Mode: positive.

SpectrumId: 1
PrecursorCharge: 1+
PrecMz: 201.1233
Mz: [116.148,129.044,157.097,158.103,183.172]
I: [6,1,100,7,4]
annotation: [null,null,"C7H13N2O2+ loss of C2H4O",null,null]
Call: Composition C9H17N2O3+; not identified further. Eluted at 501 s. Energy setting: 35.
Candidates for C9H16N2O3 [M+H]+, with the chance of each: 10% N-(2-ethenoxyethyl)-N'-propan-2-yloxamide, C=COCCNC(=O)C(=O)NC(C)C; 6% 1,3-bis(2-ethenoxyethyl)urea, C=COCCNC(=O)NCCOC=C; 84% not listed

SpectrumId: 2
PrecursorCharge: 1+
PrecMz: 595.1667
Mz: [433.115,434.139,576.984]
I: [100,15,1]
annotation: ["C21H21O10+",null,null]
Call: Composition C27H31O15+; not identified further. Eluted at 1575 s. Energy setting: 35.

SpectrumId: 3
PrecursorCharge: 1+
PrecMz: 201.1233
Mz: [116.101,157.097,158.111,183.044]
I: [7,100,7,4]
annotation: [null,"C7H13N2O2+ loss of C2H4O",null,null]
Call: Composition C9H17N2O3+; not identified further. Eluted at 503 s. Energy setting: 35.
Candidates for C9H16N2O3 [M+H]+, with the chance of each: 10% 1,3-bis(2-ethenoxyethyl)urea, C=COCCNC(=O)NCCOC=C; 6% N-(2-ethenoxyethyl)-N'-propan-2-yloxamide, C=COCCNC(=O)C(=O)NC(C)C; 84% not listed

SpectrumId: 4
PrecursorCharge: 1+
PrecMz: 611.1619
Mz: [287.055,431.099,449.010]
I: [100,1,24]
annotation: ["C15H11O6+",null,null]
Call: Composition C27H31O16+; not identified further. Eluted at 2074 s. Energy setting: 35.
Candidates for C27H30O16 [M+H]+, with the chance of each: 30% Cyanidin-3,5-di-O-glucoside, [O-]c1cc(-c2[o+]c3cc(O)cc(OC4OC(CO)C(O)C(O)C4O)c3cc2OC2OC(CO)C(O)C(O)C2O)ccc1O; 5% Cyanidin-3-O-sophoroside, [O-]c1cc(-c2[o+]c3cc(O)cc(O)c3cc2OC2OC(CO)C(O)C(O)C2OC2OC(CO)C(O)C(O)C2O)ccc1O; 3% Luteolin-7,3'-di-O-glucoside, O=c1cc(-c2ccc(O)c(OC3OC(CO)C(O)C(O)C3O)c2)oc2cc(OC3OC(CO)C(O)C(O)C3O)cc(O)c12; 62% not listed

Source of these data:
Listed for the study as a whole: Lotus japonicus, blank sample
Mass spectrometer: LTQ-FT (Thermo Fisher Scientific)
Sample: tissue: flower; organism: Lotus japonicus; ecotype: MG-20
Title: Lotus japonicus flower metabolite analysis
